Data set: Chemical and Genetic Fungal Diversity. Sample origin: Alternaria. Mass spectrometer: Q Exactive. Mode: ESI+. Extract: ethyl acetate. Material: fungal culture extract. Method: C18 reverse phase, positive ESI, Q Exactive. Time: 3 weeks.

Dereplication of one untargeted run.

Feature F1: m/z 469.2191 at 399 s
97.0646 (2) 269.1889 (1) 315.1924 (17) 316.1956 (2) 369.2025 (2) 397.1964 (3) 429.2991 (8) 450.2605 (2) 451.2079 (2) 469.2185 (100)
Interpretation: Likely formula C25H34O7 ([M+Na]+, ion C25H34NaO7+).
Peak formulas, by exact mass: 97.0646 C6H9O+ | 269.1889 C19H25O+ | 315.1924 C18H28NaO3+ (loss of C7H6O4) | 369.2025 C21H30NaO4+ (loss of C4H4O3) | 451.2079 C25H32NaO6+ (loss of H2O) | 469.2185 precursor

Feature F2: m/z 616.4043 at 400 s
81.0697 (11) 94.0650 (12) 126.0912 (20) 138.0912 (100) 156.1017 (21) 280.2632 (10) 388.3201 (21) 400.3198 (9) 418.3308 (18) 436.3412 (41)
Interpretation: Ion formula C32H58NO10+; adduct and structure open.
Peak formulas, by exact mass: 81.0697 C6H9+ | 94.0650 C6H8N+ | 126.0912 C7H12NO+ | 138.0912 C8H12NO+ | 156.1017 C8H14NO2+ | 280.2632 C18H34NO+ | 388.3201 C25H42NO2+ | 418.3308 C26H44NO3+ (loss of C6H14O7) | 436.3412 C26H46NO4+ (loss of C6H12O6)

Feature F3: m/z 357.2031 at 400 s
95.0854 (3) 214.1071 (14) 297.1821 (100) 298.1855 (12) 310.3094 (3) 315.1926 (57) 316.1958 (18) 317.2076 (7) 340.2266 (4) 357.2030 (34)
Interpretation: Level 3: related to the [M+Na]+ ion of 6-acetyloxy-7-ethenyl-1,4a,7-trimethyl-3,4,4b,5,6,8,10,10a-octahydro-2H-phenanthrene-1-carboxylic acid, C=CC1(C)CC2=CCC3C(C)(C(=O)O)CCCC3(C)C2CC1OC(C)=O, with -C2H2 (-26.0157 Da). Formula C20H30O4, [M+Na]+. The link is tentative.
Peak formulas, by exact mass: 95.0854 C7H11+ | 297.1821 C18H26NaO2+ (loss of C2H4O2) | 315.1926 C18H28NaO3+ (loss of C2H2O) | 357.2030 precursor

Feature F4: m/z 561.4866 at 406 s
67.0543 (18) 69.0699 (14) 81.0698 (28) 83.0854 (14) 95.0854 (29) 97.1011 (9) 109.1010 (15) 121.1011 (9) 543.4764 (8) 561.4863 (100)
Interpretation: Ion formula C36H65O4+; adduct and structure open.
Peak formulas, by exact mass: 67.0543 C5H7+ | 69.0699 C5H9+ | 81.0698 C6H9+ | 83.0854 C6H11+ | 95.0854 C7H11+ | 97.1011 C7H13+ | 109.1010 C8H13+ | 121.1011 C9H13+ | 543.4764 C36H63O3+ (loss of H2O) | 561.4863 precursor

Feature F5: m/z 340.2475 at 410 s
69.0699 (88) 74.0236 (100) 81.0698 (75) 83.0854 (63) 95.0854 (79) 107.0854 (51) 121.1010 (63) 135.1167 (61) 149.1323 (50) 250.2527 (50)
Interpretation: Ion formula C19H34NO4+; adduct and structure open.
Peak formulas, by exact mass: 69.0699 C5H9+ | 74.0236 C2H4NO2+ | 81.0698 C6H9+ | 83.0854 C6H11+ | 95.0854 C7H11+ | 107.0854 C8H11+ | 121.1010 C9H13+ | 135.1167 C10H15+ | 149.1323 C11H17+ (loss of C8H17NO4) | 250.2527 C17H32N+ (loss of C2H2O4)

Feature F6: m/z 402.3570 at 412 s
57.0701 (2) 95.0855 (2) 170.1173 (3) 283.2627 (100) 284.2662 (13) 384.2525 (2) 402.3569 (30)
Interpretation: Ion formula C23H48NO4+; adduct and structure open.
Peak formulas, by exact mass: 283.2627 C18H35O2+ (loss of C5H13NO2) | 402.3569 precursor

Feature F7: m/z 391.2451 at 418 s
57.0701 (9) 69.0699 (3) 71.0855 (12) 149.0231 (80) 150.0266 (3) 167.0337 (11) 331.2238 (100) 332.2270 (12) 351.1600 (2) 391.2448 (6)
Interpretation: Likely formula C21H36O5 ([M+Na]+, ion C21H36NaO5+).
Ranked candidates for C21H36O5 [M+Na]+: 1,2r-diacetoxy-4r-hydroxy-n-heptadeca-16-yne, C#CCCCCCCCCCCCC(O)CC(COC(C)=O)OC(C)=O, p=0.10 | [(2R,4R)-2-acetyloxy-1-hydroxyheptadec-16-yn-4-yl] acetate, C#CCCCCCCCCCCCC(CC(CO)OC(C)=O)OC(C)=O, p=0.10 | 1,4r-diacetoxy-2r-hydroxy-n-heptadec-16-yne, C#CCCCCCCCCCCCC(CC(O)COC(C)=O)OC(C)=O, p=0.04 | none of these, p=0.76
Peak formulas, by exact mass: 57.0701 C4H9+ | 71.0855 C5H11+ | 149.0231 C8H5O3+ | 167.0337 C8H7O4+ | 331.2238 C19H32NaO3+ (loss of C2H4O2) | 391.2448 precursor

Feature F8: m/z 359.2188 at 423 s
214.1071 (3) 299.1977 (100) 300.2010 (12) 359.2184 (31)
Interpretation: Likely formula C20H32O4 ([M+Na]+, ion C20H32NaO4+).
Ranked candidates for C20H32O4 [M+Na]+: 8-acetyloxyoctadeca-9,12,15-trienoic acid, CCC=CCC=CCC=CC(CCCCCCC(=O)O)OC(C)=O, p=0.16 | CC(=O)OC1(C)CCC2C3CCC(CC(=O)O)C(C)C3CCC21C, p=0.08 | 9-acetyloxyoctadeca-10,12,15-trienoic acid, CCC=CCC=CC=CC(CCCCCCCC(=O)O)OC(C)=O, p=0.08 | CC(=O)OC1CC(C)C2(CCCC(=O)O2)C2(C)CCCC(C)(C)C12, p=0.04 | none of these, p=0.64
Peak formulas, by exact mass: 299.1977 C18H28NaO2+ (loss of C2H4O2) | 359.2184 precursor

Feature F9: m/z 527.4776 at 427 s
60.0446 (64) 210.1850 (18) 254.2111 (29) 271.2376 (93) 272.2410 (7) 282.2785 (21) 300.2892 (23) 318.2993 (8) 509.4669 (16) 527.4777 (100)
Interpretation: Ion formula probably C31H63N2O4+.
Peak formulas, by exact mass: 60.0446 C2H6NO+ | 210.1850 C13H24NO+ | 254.2111 C15H28NO2+ | 271.2376 C15H31N2O2+ | 282.2785 C18H36NO+ | 300.2892 C18H38NO2+ | 318.2993 C18H40NO3+ | 509.4669 C31H61N2O3+ (loss of H2O) | 527.4777 precursor

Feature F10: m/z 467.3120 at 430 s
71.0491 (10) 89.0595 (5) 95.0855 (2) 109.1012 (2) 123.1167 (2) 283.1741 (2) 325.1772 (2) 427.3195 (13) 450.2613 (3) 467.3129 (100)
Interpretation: Likely formula C28H44O4 ([M+Na]+, ion C28H44NaO4+).
Peak formulas, by exact mass: 71.0491 C4H7O+ | 95.0855 C7H11+ | 109.1012 C8H13+ | 123.1167 C9H15+ | 325.1772 C19H26NaO3+ (loss of C9H18O) | 427.3195 C28H43O3+ (loss of HNaO) | 467.3129 precursor

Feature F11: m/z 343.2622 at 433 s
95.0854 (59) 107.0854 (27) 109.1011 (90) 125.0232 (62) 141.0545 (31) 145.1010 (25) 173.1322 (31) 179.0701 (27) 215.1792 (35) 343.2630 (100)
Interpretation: Ion formula C23H35O2+; adduct and structure open.
Peak formulas, by exact mass: 95.0854 C7H11+ | 107.0854 C8H11+ | 109.1011 C8H13+ | 145.1010 C11H13+ (loss of C12H22O2) | 173.1322 C13H17+ (loss of C10H18O2) | 215.1792 C16H23+ (loss of C7H12O2) | 343.2630 precursor

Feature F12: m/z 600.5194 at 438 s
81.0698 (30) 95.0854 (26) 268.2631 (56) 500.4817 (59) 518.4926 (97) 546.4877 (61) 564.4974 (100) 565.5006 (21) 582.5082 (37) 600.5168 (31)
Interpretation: Ion formula C35H70NO6+; adduct and structure open.
Peak formulas, by exact mass: 81.0698 C6H9+ | 95.0854 C7H11+ | 268.2631 C17H34NO+ | 500.4817 C34H62NO+ (loss of CH8O5) | 518.4926 C34H64NO2+ (loss of CH6O4) | 546.4877 C35H64NO3+ (loss of 3 H2O) | 564.4974 C35H66NO4+ (loss of 2 H2O) | 582.5082 C35H68NO5+ (loss of H2O) | 600.5168 precursor

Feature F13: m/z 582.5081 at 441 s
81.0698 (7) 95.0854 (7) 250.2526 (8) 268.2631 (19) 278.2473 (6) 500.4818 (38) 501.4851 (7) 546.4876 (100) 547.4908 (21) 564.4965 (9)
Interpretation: Ion formula C35H68NO5+; adduct and structure open. Co-elutes with F12, which gives this ion as a fragment: possibly formed in the source.
Peak formulas, by exact mass: 81.0698 C6H9+ | 95.0854 C7H11+ | 250.2526 C17H32N+ | 268.2631 C17H34NO+ | 278.2473 C18H32NO+ | 500.4818 C34H62NO+ (loss of CH6O4) | 546.4876 C35H64NO3+ (loss of 2 H2O) | 564.4965 C35H66NO4+ (loss of H2O)

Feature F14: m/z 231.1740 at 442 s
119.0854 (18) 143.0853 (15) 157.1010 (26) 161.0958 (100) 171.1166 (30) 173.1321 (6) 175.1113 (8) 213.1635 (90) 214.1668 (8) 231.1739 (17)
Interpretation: Ion formula C16H23O+; adduct and structure open.
Peak formulas, by exact mass: 119.0854 C9H11+ (loss of C7H12O) | 143.0853 C11H11+ (loss of C5H12O) | 157.1010 C12H13+ (loss of C4H10O) | 161.0958 C11H13O+ (loss of C5H10) | 171.1166 C13H15+ (loss of C3H8O) | 173.1321 C13H17+ (loss of C3H6O) | 175.1113 C12H15O+ (loss of C4H8) | 213.1635 C16H21+ (loss of H2O) | 231.1739 precursor

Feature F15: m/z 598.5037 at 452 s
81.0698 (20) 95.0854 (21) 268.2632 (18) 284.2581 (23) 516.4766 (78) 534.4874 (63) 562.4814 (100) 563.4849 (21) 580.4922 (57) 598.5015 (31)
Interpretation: Ion formula C35H68NO6+; adduct and structure open.
Peak formulas, by exact mass: 81.0698 C6H9+ | 95.0854 C7H11+ | 268.2632 C17H34NO+ | 284.2581 C17H34NO2+ | 516.4766 C34H62NO2+ (loss of CH6O4) | 534.4874 C34H64NO3+ (loss of CH2O2 + H2O) | 562.4814 C35H64NO4+ (loss of 2 H2O) | 580.4922 C35H66NO5+ (loss of H2O) | 598.5015 precursor

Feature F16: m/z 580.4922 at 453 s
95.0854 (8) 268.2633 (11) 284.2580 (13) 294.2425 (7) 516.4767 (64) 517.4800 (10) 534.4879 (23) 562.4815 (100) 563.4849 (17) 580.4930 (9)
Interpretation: Ion formula C35H66NO5+; adduct and structure open. Co-elutes with F15, which gives this ion as a fragment: possibly formed in the source.
Peak formulas, by exact mass: 95.0854 C7H11+ | 268.2633 C17H34NO+ | 284.2580 C17H34NO2+ | 294.2425 C18H32NO2+ | 516.4767 C34H62NO2+ (loss of CH2O2 + H2O) | 534.4879 C34H64NO3+ (loss of CH2O2) | 562.4815 C35H64NO4+ (loss of H2O) | 580.4930 precursor

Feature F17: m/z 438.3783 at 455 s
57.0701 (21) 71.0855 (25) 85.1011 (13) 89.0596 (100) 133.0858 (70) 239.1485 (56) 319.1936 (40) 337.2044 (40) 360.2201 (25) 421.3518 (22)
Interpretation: Likely formula C23H48O6 ([M+NH4]+, ion C23H52NO6+). Class: Organooxygen compounds.
Ranked candidates for C23H48O6 [M+NH4]+: 2-[2-[2-[2-(2-tridecoxyethoxy)ethoxy]ethoxy]ethoxy]ethanol, CCCCCCCCCCCCCOCCOCCOCCOCCOCCO, p=0.14 | CCCCCCCCCCCC(C)OCCOCCOCCOCCOCCO (in silico), p=0.09 | CCCCCCCC(CCCCC)OCCOCCOCCOCCOCCO, p=0.03 | none of these, p=0.74
Peak formulas, by exact mass: 57.0701 C4H9+ | 71.0855 C5H11+ | 85.1011 C6H13+ | 239.1485 C10H23O6+ (loss of C13H29N) | 421.3518 C23H49O6+ (loss of NH3)

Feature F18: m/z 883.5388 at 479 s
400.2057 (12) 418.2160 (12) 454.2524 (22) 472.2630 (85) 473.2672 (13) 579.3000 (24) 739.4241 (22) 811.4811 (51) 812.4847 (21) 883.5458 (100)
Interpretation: No annotation.

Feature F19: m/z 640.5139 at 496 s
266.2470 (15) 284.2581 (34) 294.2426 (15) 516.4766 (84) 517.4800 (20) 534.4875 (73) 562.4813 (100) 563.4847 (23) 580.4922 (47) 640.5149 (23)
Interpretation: Likely formula C37H69NO7 ([M+H]+, ion C37H70NO7+).
Peak formulas, by exact mass: 266.2470 C17H32NO+ | 284.2581 C17H34NO2+ | 294.2426 C18H32NO2+ | 516.4766 C34H62NO2+ (loss of C3H8O5) | 534.4875 C34H64NO3+ (loss of C3H6O4) | 562.4813 C35H64NO4+ (loss of C2H6O3) | 580.4922 C35H66NO5+ (loss of C2H4O2) | 640.5149 precursor

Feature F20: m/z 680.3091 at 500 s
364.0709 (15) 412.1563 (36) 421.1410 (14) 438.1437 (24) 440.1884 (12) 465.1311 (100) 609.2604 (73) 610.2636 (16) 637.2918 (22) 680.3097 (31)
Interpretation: Not annotated.

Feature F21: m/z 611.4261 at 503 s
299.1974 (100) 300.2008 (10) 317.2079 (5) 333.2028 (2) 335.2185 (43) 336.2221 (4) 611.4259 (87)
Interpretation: Ion formula C36H60NaO6+; adduct and structure open. This ion alone may not settle the call.
Peak formulas, by exact mass: 299.1974 C18H28NaO2+ | 317.2079 C18H30NaO3+ | 335.2185 C18H32NaO4+ | 611.4259 precursor

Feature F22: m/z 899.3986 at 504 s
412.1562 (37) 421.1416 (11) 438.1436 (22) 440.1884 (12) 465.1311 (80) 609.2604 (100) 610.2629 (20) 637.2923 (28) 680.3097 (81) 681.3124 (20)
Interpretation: No confident match or formula.

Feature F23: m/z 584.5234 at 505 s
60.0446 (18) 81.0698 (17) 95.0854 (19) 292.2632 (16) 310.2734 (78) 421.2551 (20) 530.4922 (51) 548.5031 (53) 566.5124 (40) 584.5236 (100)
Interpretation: Likely formula C35H69NO5 ([M+H]+, ion C35H70NO5+).
Peak formulas, by exact mass: 60.0446 C2H6NO+ | 81.0698 C6H9+ | 95.0854 C7H11+ | 292.2632 C19H34NO+ | 310.2734 C19H36NO2+ | 530.4922 C35H64NO2+ (loss of 3 H2O) | 548.5031 C35H66NO3+ (loss of 2 H2O) | 566.5124 C35H68NO4+ (loss of H2O) | 584.5236 precursor

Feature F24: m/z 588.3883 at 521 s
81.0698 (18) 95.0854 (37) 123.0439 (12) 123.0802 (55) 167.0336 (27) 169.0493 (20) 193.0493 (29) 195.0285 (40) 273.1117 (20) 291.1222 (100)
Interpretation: Likely formula C34H50O7 ([M+NH4]+, ion C34H54NO7+).
Peak formulas, by exact mass: 81.0698 C6H9+ | 95.0854 C7H11+ | 123.0439 C7H7O2+ | 123.0802 C8H11O+ | 167.0336 C8H7O4+ | 169.0493 C8H9O4+ | 193.0493 C10H9O4+ | 195.0285 C9H7O5+ | 273.1117 C16H17O4+ | 291.1222 C16H19O5+

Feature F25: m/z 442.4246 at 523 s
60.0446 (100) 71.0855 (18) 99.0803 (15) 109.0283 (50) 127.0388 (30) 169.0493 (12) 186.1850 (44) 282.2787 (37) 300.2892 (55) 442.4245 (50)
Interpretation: Ion formula probably C27H56NO3+.
Peak formulas, by exact mass: 60.0446 C2H6NO+ | 71.0855 C5H11+ | 99.0803 C6H11O+ | 186.1850 C11H24NO+ | 282.2787 C18H36NO+ (loss of C9H20O2) | 300.2892 C18H38NO2+ (loss of C9H18O) | 442.4245 precursor

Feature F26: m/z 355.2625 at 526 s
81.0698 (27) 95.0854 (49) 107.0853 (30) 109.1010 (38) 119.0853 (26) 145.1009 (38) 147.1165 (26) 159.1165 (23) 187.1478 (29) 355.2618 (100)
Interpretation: Ion formula C24H35O2+; adduct and structure open. Class: Steroids and steroid derivatives.
Peak formulas, by exact mass: 81.0698 C6H9+ | 95.0854 C7H11+ | 107.0853 C8H11+ | 109.1010 C8H13+ | 119.0853 C9H11+ | 145.1009 C11H13+ | 147.1165 C11H15+ | 159.1165 C12H15+ (loss of C12H20O2) | 187.1478 C14H19+ (loss of C10H16O2) | 355.2618 precursor

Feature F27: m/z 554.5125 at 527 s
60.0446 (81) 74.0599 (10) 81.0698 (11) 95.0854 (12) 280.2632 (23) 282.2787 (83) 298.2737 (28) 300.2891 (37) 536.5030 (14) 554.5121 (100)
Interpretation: Ion formula C34H68NO4+; adduct and structure open.
Peak formulas, by exact mass: 60.0446 C2H6NO+ | 74.0599 C3H8NO+ | 81.0698 C6H9+ | 95.0854 C7H11+ | 280.2632 C18H34NO+ | 282.2787 C18H36NO+ | 298.2737 C18H36NO2+ | 300.2891 C18H38NO2+ | 536.5030 C34H66NO3+ (loss of H2O) | 554.5121 precursor

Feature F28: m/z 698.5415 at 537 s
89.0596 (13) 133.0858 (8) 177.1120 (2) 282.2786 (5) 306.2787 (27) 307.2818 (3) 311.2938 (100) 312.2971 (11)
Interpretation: Ion formula C36H76NO11+; adduct and structure open. Class: Fatty Acyls.
Peak formulas, by exact mass: 89.0596 C4H9O2+ | 133.0858 C6H13O3+ | 282.2786 C18H36NO+ | 306.2787 C20H36NO+ | 311.2938 C20H39O2+

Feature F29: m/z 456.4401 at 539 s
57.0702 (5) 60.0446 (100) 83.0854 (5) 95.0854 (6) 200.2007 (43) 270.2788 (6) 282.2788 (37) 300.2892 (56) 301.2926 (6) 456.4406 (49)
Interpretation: Ion formula probably C28H58NO3+.
Peak formulas, by exact mass: 57.0702 C4H9+ | 60.0446 C2H6NO+ | 83.0854 C6H11+ | 95.0854 C7H11+ | 200.2007 C12H26NO+ | 270.2788 C17H36NO+ (loss of C11H22O2) | 282.2788 C18H36NO+ (loss of C10H22O2) | 300.2892 C18H38NO2+ (loss of C10H20O) | 456.4406 precursor

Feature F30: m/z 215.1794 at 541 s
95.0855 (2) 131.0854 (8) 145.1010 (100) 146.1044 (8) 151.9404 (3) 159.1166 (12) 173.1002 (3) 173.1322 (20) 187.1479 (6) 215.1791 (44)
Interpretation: Ion formula C16H23+; adduct and structure open.
Peak formulas, by exact mass: 131.0854 C10H11+ (loss of C6H12) | 145.1010 C11H13+ (loss of C5H10) | 159.1166 C12H15+ (loss of C4H8) | 173.1322 C13H17+ (loss of C3H6) | 187.1479 C14H19+ (loss of C2H4) | 215.1791 precursor

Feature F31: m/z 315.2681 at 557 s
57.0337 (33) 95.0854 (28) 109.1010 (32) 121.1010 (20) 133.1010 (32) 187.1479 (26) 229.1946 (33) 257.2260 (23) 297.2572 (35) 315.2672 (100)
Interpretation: Ion formula C22H35O+; adduct and structure open.
Ranked candidates for C22H34O [M+H]+: C=CC1(C)CC=C2C(CCC3C(C)(C(=O)CC)CCCC23C)C1, p=0.12 | none of these, p=0.88
Peak formulas, by exact mass: 57.0337 C3H5O+ | 95.0854 C7H11+ | 109.1010 C8H13+ | 121.1010 C9H13+ (loss of C13H22O) | 133.1010 C10H13+ (loss of C12H22O) | 187.1479 C14H19+ (loss of C8H16O) | 229.1946 C17H25+ (loss of C5H10O) | 257.2260 C19H29+ (loss of C3H6O) | 297.2572 C22H33+ (loss of H2O) | 315.2672 precursor

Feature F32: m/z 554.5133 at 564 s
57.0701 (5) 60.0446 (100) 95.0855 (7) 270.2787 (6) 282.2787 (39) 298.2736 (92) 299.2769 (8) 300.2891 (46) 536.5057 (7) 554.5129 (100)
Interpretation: Ion formula C34H68NO4+; adduct and structure open.
Peak formulas, by exact mass: 57.0701 C4H9+ | 60.0446 C2H6NO+ | 95.0855 C7H11+ | 270.2787 C17H36NO+ | 282.2787 C18H36NO+ | 298.2736 C18H36NO2+ | 300.2891 C18H38NO2+ | 554.5129 precursor

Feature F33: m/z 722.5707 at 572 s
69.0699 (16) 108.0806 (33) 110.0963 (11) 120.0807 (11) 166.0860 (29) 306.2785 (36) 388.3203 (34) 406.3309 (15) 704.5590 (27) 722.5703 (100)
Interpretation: Ion formula probably C46H76NO5+.
Peak formulas, by exact mass: 69.0699 C5H9+ | 166.0860 C9H12NO2+ | 306.2785 C20H36NO+ | 388.3203 C25H42NO2+ | 406.3309 C25H44NO3+ | 704.5590 C46H74NO4+ (loss of H2O) | 722.5703 precursor

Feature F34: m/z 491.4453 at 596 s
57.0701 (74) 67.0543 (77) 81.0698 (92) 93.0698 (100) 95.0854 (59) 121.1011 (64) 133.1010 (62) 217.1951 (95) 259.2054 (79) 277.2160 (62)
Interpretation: Likely formula C32H58O3 ([M+H]+, ion C32H59O3+).
Peak formulas, by exact mass: 57.0701 C4H9+ | 67.0543 C5H7+ | 81.0698 C6H9+ | 93.0698 C7H9+ | 95.0854 C7H11+ | 121.1011 C9H13+ | 133.1010 C10H13+ | 217.1951 C16H25+ | 259.2054 C18H27O+ | 277.2160 C18H29O2+

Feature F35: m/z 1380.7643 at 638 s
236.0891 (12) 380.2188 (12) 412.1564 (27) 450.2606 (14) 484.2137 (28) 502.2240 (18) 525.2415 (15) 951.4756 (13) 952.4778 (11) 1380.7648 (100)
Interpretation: No annotation.

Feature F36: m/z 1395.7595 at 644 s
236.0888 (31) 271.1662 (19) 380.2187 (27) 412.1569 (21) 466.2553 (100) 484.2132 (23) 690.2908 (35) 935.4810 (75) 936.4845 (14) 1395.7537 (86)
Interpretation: No confident match or formula.

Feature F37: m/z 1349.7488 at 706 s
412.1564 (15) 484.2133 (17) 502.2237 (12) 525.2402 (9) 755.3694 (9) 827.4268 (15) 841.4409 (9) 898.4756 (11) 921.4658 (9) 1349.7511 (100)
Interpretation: Unknown.

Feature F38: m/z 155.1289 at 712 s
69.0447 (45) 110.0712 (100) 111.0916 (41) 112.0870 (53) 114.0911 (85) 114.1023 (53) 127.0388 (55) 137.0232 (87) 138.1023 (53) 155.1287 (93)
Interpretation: Ion formula C7H15N4+; adduct and structure open.
Peak formulas, by exact mass: 69.0447 C3H5N2+ (loss of C4H10N2) | 110.0712 C5H8N3+ (loss of C2H7N) | 111.0916 C6H11N2+ (loss of CH4N2) | 112.0870 C5H10N3+ (loss of C2H5N) | 114.1023 C5H12N3+ (loss of C2H3N) | 138.1023 C7H12N3+ (loss of NH3) | 155.1287 precursor
